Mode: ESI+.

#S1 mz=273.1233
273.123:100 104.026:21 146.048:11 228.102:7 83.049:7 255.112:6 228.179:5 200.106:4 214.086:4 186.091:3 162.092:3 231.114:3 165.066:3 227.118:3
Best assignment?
Composition C15H17N2O3+; not identified further. Retention time: 3.3 min.
Annotated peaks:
273.123 C15H17N2O3+ (precursor)
255.112 C15H15N2O2+ (loss of H2O)
231.114 C13H15N2O2+ (loss of C2H2O)
228.102 C14H14NO2+ (loss of CH3NO)
227.118 C14H15N2O+ (loss of CH2O2)
214.086 C13H12NO2+ (loss of C2H5NO)
200.106 C13H14NO+ (loss of C2H3NO2)
186.091 C12H12NO+ (loss of C3H5NO2)
165.066 C8H9N2O2+
162.092 C10H12NO+
146.048 C8H6N2O+•
104.026 C7H4O+•
83.049 C5H7O+

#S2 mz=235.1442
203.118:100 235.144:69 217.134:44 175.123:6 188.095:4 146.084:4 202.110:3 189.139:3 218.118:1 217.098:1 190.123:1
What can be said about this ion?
C13H19N2O2+; most likely C13H18N2O2 as [M+H]+. No structure assigned. Retention time: 3.6 min.
Annotated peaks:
235.144 C13H19N2O2+ (precursor)
217.134 C13H17N2O+ (loss of H2O)
203.118 C12H15N2O+ (loss of CH4O)
175.123 C11H15N2+ (loss of C2H4O2)

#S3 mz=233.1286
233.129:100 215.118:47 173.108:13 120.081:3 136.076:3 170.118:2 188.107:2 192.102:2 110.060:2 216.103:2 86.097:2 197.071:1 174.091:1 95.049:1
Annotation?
Composition C13H17N2O2+; not identified further. Retention time: 4.2 min.
Annotated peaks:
233.129 C13H17N2O2+ (precursor)
215.118 C13H15N2O+ (loss of H2O)
188.107 C12H14NO+ (loss of CH3NO)
173.108 C11H13N2+ (loss of C2H4O2)
136.076 C8H10NO+ (loss of C5H7NO)
120.081 C8H10N+

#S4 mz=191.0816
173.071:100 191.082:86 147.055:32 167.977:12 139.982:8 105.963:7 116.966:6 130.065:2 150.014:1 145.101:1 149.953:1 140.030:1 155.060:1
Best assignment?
Composition C10H11N2O2+; not identified further. Retention time: 3.7 min.
Possible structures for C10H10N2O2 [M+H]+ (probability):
3-(2-Hydroxyethyl)quinazolin-4(3H)-one, O=c1c2ccccc2ncn1CCO: 0.10
not listed: 0.90
Annotated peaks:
191.082 C10H11N2O2+ (precursor)
173.071 C10H9N2O+ (loss of H2O)
147.055 C8H7N2O+ (loss of C2H4O)

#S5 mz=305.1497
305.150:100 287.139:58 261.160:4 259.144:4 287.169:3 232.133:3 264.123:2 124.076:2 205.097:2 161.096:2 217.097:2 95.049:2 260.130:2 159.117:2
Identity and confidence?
Tentative composition C16H21N2O4+. Retention time: 4.1 min.
Annotated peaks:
305.150 C16H21N2O4+ (precursor)
287.139 C16H19N2O3+ (loss of H2O)
261.160 C15H21N2O2+ (loss of CO2)
259.144 C15H19N2O2+ (loss of CH2O2)
232.133 C14H18NO2+ (loss of C2H3NO2)

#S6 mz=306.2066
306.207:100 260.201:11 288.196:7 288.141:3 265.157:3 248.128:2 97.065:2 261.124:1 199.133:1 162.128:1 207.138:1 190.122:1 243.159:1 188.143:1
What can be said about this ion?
Composition C18H28NO3+; not identified further. Retention time: 3.9 min.
Annotated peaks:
306.207 C18H28NO3+ (precursor)
288.196 C18H26NO2+ (loss of H2O)
260.201 C17H26NO+ (loss of CH2O2)
248.128 C14H18NO3+ (loss of C4H10)
207.138 C13H19O2+ (loss of C5H9NO)
199.133 C11H19O3+
190.122 C12H16NO+
188.143 C13H18N+
162.128 C11H16N+
97.065 C6H9O+

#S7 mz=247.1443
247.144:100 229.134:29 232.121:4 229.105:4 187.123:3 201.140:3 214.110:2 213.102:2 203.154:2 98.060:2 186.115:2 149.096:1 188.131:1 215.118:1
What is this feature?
Composition C14H19N2O2+; not identified further. Retention time: 3.8 min.
Annotated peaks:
247.144 C14H19N2O2+ (precursor)
232.121 C13H16N2O2+•
229.134 C14H17N2O+ (loss of H2O)
215.118 C13H15N2O+ (loss of CH4O)
213.102 C13H13N2O+ (loss of CH6O)
203.154 C13H19N2+ (loss of CO2)
201.140 C13H17N2+ (loss of CH2O2)
187.123 C12H15N2+ (loss of C2H4O2)
149.096 C10H13O+ (loss of C4H6N2O)
98.060 C5H8NO+

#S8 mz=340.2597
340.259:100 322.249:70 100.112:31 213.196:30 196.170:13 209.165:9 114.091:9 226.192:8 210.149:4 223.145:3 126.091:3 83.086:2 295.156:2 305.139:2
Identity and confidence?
Composition C18H34N3O3+; not identified further. Class: Lactams. Retention time: 4.0 min.
Annotated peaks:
340.259 C18H34N3O3+ (precursor)
322.249 C18H32N3O2+ (loss of H2O)
226.192 C12H24N3O+
213.196 C12H25N2O+
210.149 C12H20NO2+
209.165 C12H21N2O+
196.170 C12H22NO+
114.091 C6H12NO+
100.112 C6H14N+

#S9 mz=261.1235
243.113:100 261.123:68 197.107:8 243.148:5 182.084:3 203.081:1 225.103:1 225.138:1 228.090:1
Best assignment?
Composition C14H17N2O3+; not identified further. Retention time: 3.5 min.
Annotated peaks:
261.123 C14H17N2O3+ (precursor)
243.113 C14H15N2O2+ (loss of H2O)
197.107 C13H13N2+ (loss of CH2O2 + H2O)

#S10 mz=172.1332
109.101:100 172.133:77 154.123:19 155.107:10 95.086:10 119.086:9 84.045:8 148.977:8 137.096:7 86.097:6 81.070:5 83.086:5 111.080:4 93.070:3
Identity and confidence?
C9H18NO2+; most likely C9H14O2 as [M+NH4]+. No structure assigned. Retention time: 4.0 min.
Annotated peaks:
172.133 C9H18NO2+ (precursor)
155.107 C9H15O2+ (loss of NH3)
154.123 C9H16NO+ (loss of H2O)
137.096 C9H13O+ (loss of H2O + NH3)
119.086 C9H11+ (loss of 2 H2O + NH3)
109.101 C8H13+ (loss of CH5NO2)
95.086 C7H11+ (loss of C2H7NO2)
83.086 C6H11+ (loss of C3H7NO2)
81.070 C6H9+ (loss of C3H9NO2)

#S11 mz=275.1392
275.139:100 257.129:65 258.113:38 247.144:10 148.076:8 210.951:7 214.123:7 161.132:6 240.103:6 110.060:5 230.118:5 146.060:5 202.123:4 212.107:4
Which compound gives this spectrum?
Composition C15H19N2O3+; not identified further. Retention time: 3.8 min.
Annotated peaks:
275.139 C15H19N2O3+ (precursor)
258.113 C15H16NO3+ (loss of NH3)
257.129 C15H17N2O2+ (loss of H2O)
247.144 C14H19N2O2+ (loss of CO)
240.103 C15H14NO2+ (loss of H2O + NH3)
230.118 C14H16NO2+ (loss of CH3NO)
214.123 C14H16NO+ (loss of CH3NO2)
212.107 C14H14NO+ (loss of CH5NO2)
202.123 C13H16NO+ (loss of C2H3NO2)
161.132 C12H17+
148.076 C9H10NO+
146.060 C9H8NO+
110.060 C6H8NO+

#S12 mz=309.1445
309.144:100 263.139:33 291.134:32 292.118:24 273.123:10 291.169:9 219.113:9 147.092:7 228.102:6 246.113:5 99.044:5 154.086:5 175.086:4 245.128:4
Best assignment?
Composition C15H21N2O5+; not identified further. Retention time: 3.5 min.
Annotated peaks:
309.144 C15H21N2O5+ (precursor)
292.118 C15H18NO5+ (loss of NH3)
291.134 C15H19N2O4+ (loss of H2O)
273.123 C15H17N2O3+ (loss of 2 H2O)
263.139 C14H19N2O3+ (loss of CH2O2)
246.113 C14H16NO3+ (loss of CH5NO2)
245.128 C14H17N2O2+ (loss of CH2O2 + H2O)
228.102 C14H14NO2+ (loss of CH7NO3)
219.113 C12H15N2O2+ (loss of C3H6O3)
175.086 C10H11N2O+
154.086 C8H12NO2+
147.092 C9H11N2+
99.044 C5H7O2+

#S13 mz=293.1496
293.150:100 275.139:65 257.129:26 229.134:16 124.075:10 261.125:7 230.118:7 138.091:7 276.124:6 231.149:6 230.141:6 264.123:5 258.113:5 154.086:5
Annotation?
Composition C15H21N2O4+; not identified further. Retention time: 3.4 min.
Annotated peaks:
293.150 C15H21N2O4+ (precursor)
276.124 C15H18NO4+ (loss of NH3)
275.139 C15H19N2O3+ (loss of H2O)
264.123 C14H18NO4+ (loss of CH3N)
258.113 C15H16NO3+ (loss of H2O + NH3)
257.129 C15H17N2O2+ (loss of 2 H2O)
231.149 C14H19N2O+ (loss of CH2O3)
230.118 C14H16NO2+ (loss of CH5NO2)
229.134 C14H17N2O+ (loss of CH2O2 + H2O)
154.086 C8H12NO2+
138.091 C8H12NO+
124.075 C7H10NO+

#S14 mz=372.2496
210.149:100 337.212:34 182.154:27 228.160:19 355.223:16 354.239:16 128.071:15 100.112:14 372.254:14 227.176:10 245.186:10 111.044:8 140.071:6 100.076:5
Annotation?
Composition C18H34N3O5+; not identified further. Retention time: 4.0 min.
Annotated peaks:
372.254 C18H34N3O5+ (precursor)
355.223 C18H31N2O5+ (loss of NH3)
354.239 C18H32N3O4+ (loss of H2O)
337.212 C18H29N2O4+ (loss of H2O + NH3)
245.186 C12H25N2O3+
228.160 C12H22NO3+
227.176 C12H23N2O2+
210.149 C12H20NO2+
182.154 C11H20NO+
140.071 C7H10NO2+
128.071 C6H10NO2+
111.044 C6H7O2+
100.112 C6H14N+
100.076 C5H10NO+

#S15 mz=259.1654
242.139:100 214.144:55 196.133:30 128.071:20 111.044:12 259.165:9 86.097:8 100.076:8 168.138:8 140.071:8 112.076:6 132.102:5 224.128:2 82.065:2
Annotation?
Composition C12H23N2O4+; not identified further. Retention time: 3.6 min.
Annotated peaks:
259.165 C12H23N2O4+ (precursor)
242.139 C12H20NO4+ (loss of NH3)
214.144 C11H20NO3+ (loss of CH3NO)
196.133 C11H18NO2+ (loss of CH5NO2)
168.138 C10H18NO+ (loss of C2H5NO3)
140.071 C7H10NO2+
132.102 C6H14NO2+
128.071 C6H10NO2+
112.076 C6H10NO+
111.044 C6H7O2+
100.076 C5H10NO+
86.097 C5H12N+

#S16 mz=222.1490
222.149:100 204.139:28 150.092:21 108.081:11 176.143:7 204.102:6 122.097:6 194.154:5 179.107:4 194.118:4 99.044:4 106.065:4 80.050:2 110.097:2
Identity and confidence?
Composition C13H20NO2+; not identified further. Retention time: 3.6 min.
Annotated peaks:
222.149 C13H20NO2+ (precursor)
204.139 C13H18NO+ (loss of H2O)
194.154 C12H20NO+ (loss of CO)
194.118 C11H16NO2+ (loss of C2H4)
179.107 C11H15O2+ (loss of C2H5N)
176.143 C12H18N+ (loss of CH2O2)
150.092 C9H12NO+ (loss of C4H8O)
122.097 C8H12N+
110.097 C7H12N+
108.081 C7H10N+
106.065 C7H8N+
99.044 C5H7O2+
80.050 C5H6N+

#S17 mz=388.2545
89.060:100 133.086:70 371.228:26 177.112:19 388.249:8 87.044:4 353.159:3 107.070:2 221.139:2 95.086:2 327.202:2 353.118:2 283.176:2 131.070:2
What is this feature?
[M+NH4]+ of C16H34O9: Octaethylene glycol, OCCOCCOCCOCCOCCOCCOCCOCCO. Retention time: 3.7 min.
Possible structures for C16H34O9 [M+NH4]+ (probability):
Octaethylene glycol, OCCOCCOCCOCCOCCOCCOCCOCCO: 0.90
not listed: 0.10
Annotated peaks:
371.228 C16H35O9+ (loss of NH3)
177.112 C8H17O4+
133.086 C6H13O3+
89.060 C4H9O2+
87.044 C4H7O2+

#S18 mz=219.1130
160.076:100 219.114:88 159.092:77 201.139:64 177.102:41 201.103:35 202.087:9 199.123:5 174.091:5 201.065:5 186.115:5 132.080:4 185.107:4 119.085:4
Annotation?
C12H15N2O2+; most likely C12H14N2O2 as [M+H]+. No structure assigned. Retention time: 4.0 min.
Possible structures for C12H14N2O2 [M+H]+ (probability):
N-Acetylserotonin, CC(=O)NCCc1c[nH]c2ccc(O)cc12: 0.11
3a-acetoxyl-1,2,3,3a,8,8a-hexahydropyrrolo-[2,3-b]indol, CC(=O)OC12CCNC1Nc1ccccc12: 0.03
not listed: 0.86
Annotated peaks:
219.114 C12H15N2O2+ (precursor)
202.087 C12H12NO2+ (loss of NH3)
201.103 C12H13N2O+ (loss of H2O)
177.102 C10H13N2O+ (loss of C2H2O)
174.091 C11H12NO+ (loss of CH3NO)
160.076 C10H10NO+ (loss of C2H5NO)
159.092 C10H11N2+ (loss of C2H4O2)
132.080 C9H10N+ (loss of C3H5NO2)

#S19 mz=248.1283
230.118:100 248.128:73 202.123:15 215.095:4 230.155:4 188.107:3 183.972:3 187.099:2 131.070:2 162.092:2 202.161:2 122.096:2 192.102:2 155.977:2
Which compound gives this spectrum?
Composition C14H18NO3+; not identified further. Retention time: 3.8 min.
Annotated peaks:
248.128 C14H18NO3+ (precursor)
230.118 C14H16NO2+ (loss of H2O)
202.123 C13H16NO+ (loss of CH2O2)

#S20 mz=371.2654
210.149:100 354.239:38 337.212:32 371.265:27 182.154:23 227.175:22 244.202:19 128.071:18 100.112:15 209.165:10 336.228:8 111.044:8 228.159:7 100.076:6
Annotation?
Composition C18H35N4O4+; not identified further. Retention time: 3.5 min.
Annotated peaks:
371.265 C18H35N4O4+ (precursor)
354.239 C18H32N3O4+ (loss of NH3)
336.228 C18H30N3O3+ (loss of H2O + NH3)
244.202 C12H26N3O2+
228.159 C12H22NO3+
227.175 C12H23N2O2+
210.149 C12H20NO2+
209.165 C12H21N2O+
182.154 C11H20NO+
128.071 C6H10NO2+
111.044 C6H7O2+
100.112 C6H14N+
100.076 C5H10NO+

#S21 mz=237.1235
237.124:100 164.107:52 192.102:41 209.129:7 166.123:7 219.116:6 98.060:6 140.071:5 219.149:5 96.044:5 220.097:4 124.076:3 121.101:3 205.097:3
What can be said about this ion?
Composition C12H17N2O3+; not identified further. Retention time: 3.8 min.
Annotated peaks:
237.124 C12H17N2O3+ (precursor)
220.097 C12H14NO3+ (loss of NH3)
209.129 C11H17N2O2+ (loss of CO)
205.097 C11H13N2O2+ (loss of CH4O)
192.102 C11H14NO2+ (loss of CH3NO)
166.123 C10H16NO+ (loss of C2HNO2)
164.107 C10H14NO+ (loss of C2H3NO2)
140.071 C7H10NO2+ (loss of C5H7NO)
124.076 C7H10NO+
121.101 C9H13+
98.060 C5H8NO+
96.044 C5H6NO+

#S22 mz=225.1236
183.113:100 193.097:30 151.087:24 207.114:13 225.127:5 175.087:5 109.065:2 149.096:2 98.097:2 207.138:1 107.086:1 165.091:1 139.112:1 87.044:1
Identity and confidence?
C11H17N2O3+; most likely C11H16N2O3 as [M+H]+. No structure assigned. Retention time: 3.7 min.
Annotated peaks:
207.114 C11H15N2O2+ (loss of H2O)
193.097 C10H13N2O2+ (loss of CH4O)
183.113 C9H15N2O2+ (loss of C2H2O)
175.087 C10H11N2O+ (loss of CH6O2)
151.087 C8H11N2O+ (loss of C3H6O2)

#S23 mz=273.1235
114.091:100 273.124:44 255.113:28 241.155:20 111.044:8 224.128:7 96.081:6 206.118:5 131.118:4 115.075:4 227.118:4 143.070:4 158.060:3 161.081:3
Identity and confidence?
Composition C15H17N2O3+; not identified further. Retention time: 4.0 min.
Annotated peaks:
273.124 C15H17N2O3+ (precursor)
255.113 C15H15N2O2+ (loss of H2O)
227.118 C14H15N2O+ (loss of CH2O2)
206.118 C12H16NO2+ (loss of C3HNO)
115.075 C6H11O2+
114.091 C6H12NO+
111.044 C6H7O2+
96.081 C6H10N+

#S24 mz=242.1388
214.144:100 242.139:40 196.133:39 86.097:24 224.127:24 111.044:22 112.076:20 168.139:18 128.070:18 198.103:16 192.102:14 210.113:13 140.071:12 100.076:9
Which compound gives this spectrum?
Composition C12H20NO4+; not identified further. Retention time: 3.6 min.
Annotated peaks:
242.139 C12H20NO4+ (precursor)
214.144 C11H20NO3+ (loss of CO)
210.113 C11H16NO3+ (loss of CH4O)
196.133 C11H18NO2+ (loss of CH2O2)
192.102 C11H14NO2+ (loss of CH6O2)
168.139 C10H18NO+ (loss of C2H2O3)
140.071 C7H10NO2+
128.070 C6H10NO2+
112.076 C6H10NO+
111.044 C6H7O2+
100.076 C5H10NO+
86.097 C5H12N+

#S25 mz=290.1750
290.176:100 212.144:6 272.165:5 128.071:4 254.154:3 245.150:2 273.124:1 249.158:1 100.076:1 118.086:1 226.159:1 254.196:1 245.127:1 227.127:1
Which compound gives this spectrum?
Composition C17H24NO3+; not identified further. Retention time: 3.4 min.
Annotated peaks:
290.176 C17H24NO3+ (precursor)
272.165 C17H22NO2+ (loss of H2O)
254.154 C17H20NO+ (loss of 2 H2O)
226.159 C16H20N+ (loss of CH2O2 + H2O)
212.144 C15H18N+ (loss of C2H6O3)
128.071 C6H10NO2+
118.086 C5H12NO2+
100.076 C5H10NO+

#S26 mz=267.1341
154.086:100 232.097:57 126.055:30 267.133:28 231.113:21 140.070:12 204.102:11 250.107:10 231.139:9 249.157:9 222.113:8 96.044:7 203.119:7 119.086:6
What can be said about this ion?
Composition C13H19N2O4+; not identified further. Retention time: 4.1 min.
Annotated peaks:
267.133 C13H19N2O4+ (precursor)
250.107 C13H16NO4+ (loss of NH3)
232.097 C13H14NO3+ (loss of H2O + NH3)
231.113 C13H15N2O2+ (loss of 2 H2O)
222.113 C12H16NO3+ (loss of CH3NO)
204.102 C12H14NO2+ (loss of CH5NO2)
203.119 C12H15N2O+ (loss of CH2O2 + H2O)
154.086 C8H12NO2+
140.070 C7H10NO2+
126.055 C6H8NO2+
119.086 C9H11+
96.044 C5H6NO+

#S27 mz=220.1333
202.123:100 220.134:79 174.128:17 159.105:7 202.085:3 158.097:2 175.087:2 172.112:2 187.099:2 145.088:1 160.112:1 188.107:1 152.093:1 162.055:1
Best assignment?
C13H18NO2+; most likely C13H17NO2 as [M+H]+. No structure assigned. Retention time: 3.5 min.
Annotated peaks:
220.134 C13H18NO2+ (precursor)
202.123 C13H16NO+ (loss of H2O)
174.128 C12H16N+ (loss of CH2O2)

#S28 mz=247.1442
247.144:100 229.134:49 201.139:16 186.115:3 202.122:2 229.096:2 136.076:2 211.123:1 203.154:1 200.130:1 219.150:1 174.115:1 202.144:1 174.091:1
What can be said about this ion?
Composition C14H19N2O2+; not identified further. Retention time: 3.3 min.
Annotated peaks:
247.144 C14H19N2O2+ (precursor)
229.134 C14H17N2O+ (loss of H2O)
202.122 C13H16NO+ (loss of CH3NO)
201.139 C13H17N2+ (loss of CH2O2)

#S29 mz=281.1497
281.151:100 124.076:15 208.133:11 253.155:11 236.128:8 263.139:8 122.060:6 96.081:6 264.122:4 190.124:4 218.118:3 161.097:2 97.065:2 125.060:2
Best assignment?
Composition C14H21N2O4+; not identified further. Retention time: 3.7 min.
Annotated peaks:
281.151 C14H21N2O4+ (precursor)
263.139 C14H19N2O3+ (loss of H2O)
253.155 C13H21N2O3+ (loss of CO)
236.128 C13H18NO3+ (loss of CH3NO)
218.118 C13H16NO2+ (loss of CH5NO2)
208.133 C12H18NO2+ (loss of C2H3NO2)
161.097 C11H13O+
125.060 C7H9O2+
124.076 C7H10NO+
122.060 C7H8NO+
97.065 C6H9O+
96.081 C6H10N+

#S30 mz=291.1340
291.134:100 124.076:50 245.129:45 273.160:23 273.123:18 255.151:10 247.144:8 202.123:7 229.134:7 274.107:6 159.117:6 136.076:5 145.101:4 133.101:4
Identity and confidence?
Composition C15H19N2O4+; not identified further. Retention time: 4.0 min.
Annotated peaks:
291.134 C15H19N2O4+ (precursor)
274.107 C15H16NO4+ (loss of NH3)
273.123 C15H17N2O3+ (loss of H2O)
247.144 C14H19N2O2+ (loss of CO2)
245.129 C14H17N2O2+ (loss of CH2O2)
229.134 C14H17N2O+ (loss of CH2O3)
202.123 C13H16NO+ (loss of C2H3NO3)
159.117 C12H15+
145.101 C11H13+
136.076 C8H10NO+
133.101 C10H13+
124.076 C7H10NO+

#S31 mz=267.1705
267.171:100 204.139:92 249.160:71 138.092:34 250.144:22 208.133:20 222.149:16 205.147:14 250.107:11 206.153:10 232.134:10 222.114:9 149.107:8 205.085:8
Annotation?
Composition C14H23N2O3+; not identified further. Retention time: 3.8 min.
Annotated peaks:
267.171 C14H23N2O3+ (precursor)
250.144 C14H20NO3+ (loss of NH3)
249.160 C14H21N2O2+ (loss of H2O)
232.134 C14H18NO2+ (loss of H2O + NH3)
222.149 C13H20NO2+ (loss of CH3NO)
208.133 C12H18NO2+ (loss of C2H5NO)
206.153 C13H20NO+ (loss of CH3NO2)
205.147 C13H19NO+•
204.139 C13H18NO+ (loss of CH5NO2)
149.107 C9H13N2+
138.092 C8H12NO+

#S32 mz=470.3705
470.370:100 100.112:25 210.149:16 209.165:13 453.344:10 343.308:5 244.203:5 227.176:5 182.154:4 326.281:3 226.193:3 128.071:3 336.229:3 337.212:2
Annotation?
C24H48N5O4+; most likely C24H47N5O4 as [M+H]+. No structure assigned. Retention time: 3.6 min.
Annotated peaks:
470.370 C24H48N5O4+ (precursor)
453.344 C24H45N4O4+ (loss of NH3)
336.229 C20H32O4+•
227.176 C12H23N2O2+
210.149 C12H20NO2+
209.165 C12H21N2O+
182.154 C11H20NO+
128.071 C6H10NO2+
100.112 C6H14N+

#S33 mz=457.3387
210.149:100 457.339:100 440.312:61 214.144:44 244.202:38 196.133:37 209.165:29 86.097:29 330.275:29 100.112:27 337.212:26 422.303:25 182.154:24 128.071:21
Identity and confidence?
C23H45N4O5+; most likely C23H44N4O5 as [M+H]+. No structure assigned. Retention time: 4.2 min.
Annotated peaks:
457.339 C23H45N4O5+ (precursor)
440.312 C23H42N3O5+ (loss of NH3)
422.303 C23H40N3O4+ (loss of H2O + NH3)
330.275 C17H36N3O3+
244.202 C12H26N3O2+
214.144 C11H20NO3+
210.149 C12H20NO2+
209.165 C12H21N2O+
196.133 C11H18NO2+
182.154 C11H20NO+
128.071 C6H10NO2+
100.112 C6H14N+
86.097 C5H12N+

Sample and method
Source given for the study: environmental samples
Mass spectrometer: Q Exactive
Study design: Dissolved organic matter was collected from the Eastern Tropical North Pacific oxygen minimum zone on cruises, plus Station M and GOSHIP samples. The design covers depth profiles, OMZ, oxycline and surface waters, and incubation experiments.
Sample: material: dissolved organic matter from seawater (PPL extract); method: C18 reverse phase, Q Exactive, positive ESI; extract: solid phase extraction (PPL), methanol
Data set: Lab ETNP 2017 and 2018
Accession: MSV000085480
